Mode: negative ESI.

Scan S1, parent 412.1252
59.0139=147 [C2H3O2-]
61.9884=31
71.0139=71 [C3H3O2-]
85.0296=24 [C4H5O2-]
89.0245=53 [C3H5O3-]
101.0246=35 [C4H5O3-]
107.0140=71
113.0246=23 [C5H5O3-]
123.0090=143
124.0167=150 [C6H4O3-•]
125.0247=330 [C6H5O3-]
139.0039=26
140.0117=35
151.0038=77
168.0067=97 [C7H4O5-•]
169.0145=492 [C7H5O5-]
170.0180=25
211.0251=470 [C9H7O6-]
212.0282=26
271.0463=483 [C11H11O8-]
272.0493=36
412.1253=999 [precursor]
What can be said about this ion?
Likely formula C18H23NO10 ([M-H]-, ion C18H22NO10-). Estimated probability 0.98. CE 27.5.

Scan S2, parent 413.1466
59.0139=61 [C2H3O2-]
71.0139=64 [C3H3O2-]
75.0088=43 [C2H3O3-]
78.9591=59
85.0296=40 [C4H5O2-]
101.0246=44 [C4H5O3-]
107.0140=53
113.0250=21 [C5H5O3-]
123.0090=101
124.0169=76 [C6H4O3-•]
125.0247=306 [C6H5O3-]
139.0040=22
140.0114=24
141.0194=18
151.0039=75
152.9962=60
168.0068=31
169.0146=460 [C7H5O5-]
177.0407=167 [C6H9O6-]
211.0253=22 [C9H7O6-]
329.0516=59 [C13H13O10- (loss of C6H12)]
413.1458=999 [precursor]
Best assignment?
Likely formula C19H26O10 ([M-H]-, ion C19H25O10-). Estimated probability 0.97. CE 27.5.
Possible structures for C19H26O10 [M-H]- (probability): CCC=CCCOC1OC(COC(=O)c2cc(O)c(O)c(O)c2)C(O)C(O)C1O (in silico) 0.14 | other 0.86

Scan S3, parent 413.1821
59.0138=139 [C2H3O2-]
71.0139=181 [C3H3O2-]
89.0247=34
99.0453=469 [C5H7O2-]
101.0245=75 [C4H5O3-]
113.0246=32
118.9664=34
132.9823=46
160.9772=36
170.9982=66
189.1289=197 [C13H17O-]
198.9924=101
207.1394=293 [C13H19O2-]
231.1387=129 [C15H19O2-]
251.1292=999 [C14H19O4-]
252.1324=90
259.0140=44
275.1286=113 [C16H19O4-]
297.0782=46 [C17H13O5-]
325.0720=46
353.1613=105 [C18H25O7- (loss of C2H4O2)]
369.0612=34
Which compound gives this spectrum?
Ion formula C20H29O9-; adduct and structure open. Estimated probability 1.00. CE 27.5.

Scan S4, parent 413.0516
59.0138=38 [C2H3O2-]
202.9984=32
213.0926=40
217.9857=32
245.9806=44
246.9887=33
259.9966=29
267.0301=76
268.0383=84 [C15H8O5-•]
269.0096=29
269.0824=38
273.9765=27
281.0493=28
281.0829=26 [C17H13O4-]
295.0251=150
296.0305=33
297.0770=273 [C17H13O5-]
298.0820=29
325.0718=175 [C18H13O6- (loss of C2O4)]
341.0671=56 [C18H13O7- (loss of C2O3)]
369.0622=114 [C19H13O8- (loss of CO2)]
413.0518=999 [precursor]
Identity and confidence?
Likely formula C20H14O10 ([M-H]-, ion C20H13O10-). Estimated probability 0.99. CE 27.5.

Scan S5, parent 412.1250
59.0139=162 [C2H3O2-]
71.0139=79 [C3H3O2-]
89.0245=45 [C3H5O3-]
95.0139=22
101.0249=28 [C4H5O3-]
107.0140=90
113.0246=31 [C5H5O3-]
123.0090=158
124.0168=191 [C6H4O3-•]
125.0247=414 [C6H5O3-]
139.0036=30
140.0116=27
141.0195=26 [C6H5O4-]
151.0039=83
168.0066=125 [C7H4O5-•]
169.0144=533 [C7H5O5-]
170.0177=31
211.0250=559 [C9H7O6-]
212.0289=32
271.0463=603 [C11H11O8-]
272.0498=36
412.1254=999 [precursor]
Which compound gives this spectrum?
Likely formula C18H23NO10 ([M-H]-, ion C18H22NO10-). Class: Organooxygen compounds. Estimated probability 0.98. CE 27.5.

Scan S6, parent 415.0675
227.0353=108 [C13H7O4-]
232.0016=31
245.0093=106
255.0308=47
255.0669=41 [C15H11O4-]
269.0128=36
269.0442=51
271.0249=54
283.0619=50 [C16H11O5-]
284.0695=35 [C16H12O5-•]
285.0044=63
299.0197=89
299.0562=33 [C16H11O6-]
299.0927=31 [C17H15O5-]
301.0353=40 [C15H9O7-]
327.0511=30 [C17H11O7- (loss of C3H4O3)]
327.0878=74 [C18H15O6- (loss of C2O4)]
353.0676=37 [C19H13O7- (loss of CH2O3)]
371.0774=345 [C19H15O8- (loss of CO2)]
372.0820=40
397.0568=64 [C20H13O9- (loss of H2O)]
415.0673=999 [precursor]
Identity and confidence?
Likely formula C20H16O10 ([M-H]-, ion C20H15O10-). Estimated probability 0.97. CE 27.5.

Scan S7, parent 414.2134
59.0138=999 [C2H3O2-]
71.0139=729 [C3H3O2-]
75.9273=126
89.0245=372 [C3H5O3-]
93.1006=159
96.9603=777
101.0244=588 [C4H5O3-]
113.0247=232 [C5H5O3-]
119.0352=205 [C4H7O4-]
161.0459=142 [C6H9O5-]
166.0491=155
169.0145=161 [C7H5O5-]
315.7081=149
354.7817=155
Which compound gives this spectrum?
Ion formula C20H32NO8-; adduct and structure open. Estimated probability 1.00. CE 27.5.

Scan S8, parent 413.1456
59.0139=106 [C2H3O2-]
71.0139=51 [C3H3O2-]
79.0189=16 [C5H3O-]
85.0296=18 [C4H5O2-]
89.0247=34 [C3H5O3-]
95.0139=26 [C5H3O2-]
101.0245=28 [C4H5O3-]
107.0141=42
111.0090=24 [C5H3O3-]
123.0090=217
124.0168=177 [C6H4O3-•]
125.0248=170 [C6H5O3-]
139.0041=36
140.0119=33 [C6H4O4-•]
141.0197=35 [C6H5O4-]
151.0039=131
153.0197=17 [C7H5O4-]
168.0065=63 [C7H4O5-•]
169.0145=208 [C7H5O5-]
211.0246=25 [C9H7O6-]
271.0466=25 [C11H11O8-]
413.1457=999 [precursor]
Best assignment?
Likely formula C19H26O10 ([M-H]-, ion C19H25O10-). Estimated probability 1.00. CE 27.5.
Possible structures for C19H26O10 [M-H]- (probability): CCC=CCCOC1OC(COC(=O)c2cc(O)c(O)c(O)c2)C(O)C(O)C1O (in silico) 0.14 | other 0.86

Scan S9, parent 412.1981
59.0137=999 [C2H3O2-]
71.0138=612 [C3H3O2-]
89.0244=848 [C3H5O3-]
101.0245=335 [C4H5O3-]
113.0242=418 [C5H5O3-]
119.0348=292 [C4H7O4-]
139.1171=242
179.0564=334 [C6H11O6-]
Annotation?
Ion formula C20H30NO8-; adduct and structure open. Estimated probability 0.95. CE 27.5.

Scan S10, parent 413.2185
59.0139=999 [C2H3O2-]
71.0139=38
85.0296=22
101.0245=27
113.0248=20
371.2083=40 [C19H31O7- (loss of C2H2O)]
What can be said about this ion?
Likely formula C21H34O8 ([M-H]-, ion C21H33O8-). Estimated probability 0.98. CE 27.5.
Possible structures for C21H34O8 [M-H]- (probability): CC(=O)OC1C(OC(C)CCC2C(C)=CC(=O)CC2(C)C)OC(CO)C(O)C1O (in silico) 0.10 | other 0.90

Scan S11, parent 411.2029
59.0138=999 [C2H3O2-]
71.0138=94 [C3H3O2-]
73.0296=141 [C3H5O2-]
83.0141=21
85.0297=24
89.0245=46 [C3H5O3-]
101.0245=118 [C4H5O3-]
113.0244=76 [C5H5O3-]
134.0376=22
137.0975=36
What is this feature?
Likely formula C21H32O8 ([M-H]-, ion C21H31O8-). Estimated probability 0.97. CE 27.5.
Possible structures for C21H32O8 [M-H]- (probability): CC(=O)OCC1OC(OC(C)C=CC2C(C)=CC(=O)CC2(C)C)C(O)C(O)C1O 0.29 | CC(=O)OC1C(OC(C)C=CC2C(C)=CC(=O)CC2(C)C)OC(CO)C(O)C1O (in silico) 0.03 | other 0.68

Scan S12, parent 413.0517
57.0346=33
63.0240=103 [C5H3-]
65.0033=54 [C4HO-]
83.0139=67 [C4H3O2-]
107.0140=158
125.0246=153 [C6H5O3-]
131.0505=23
151.0039=420
152.0093=22
159.0455=50 [C10H7O2-]
169.0144=103 [C7H5O5-]
178.9988=999
180.0026=45
187.0404=267 [C11H7O3-]
188.0452=22
205.0510=59
207.0299=34
215.0354=68 [C12H7O4-]
233.0457=364 [C12H9O5-]
234.0490=26
259.0249=61 [C13H7O6-]
287.0199=123
Which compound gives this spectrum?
Ion formula C20H13O10-; adduct and structure open. Estimated probability 0.99. CE 27.5.

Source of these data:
Source given for the study: Stachyurus yunnanensis
Mass spectrometer: Q Exactive
Study: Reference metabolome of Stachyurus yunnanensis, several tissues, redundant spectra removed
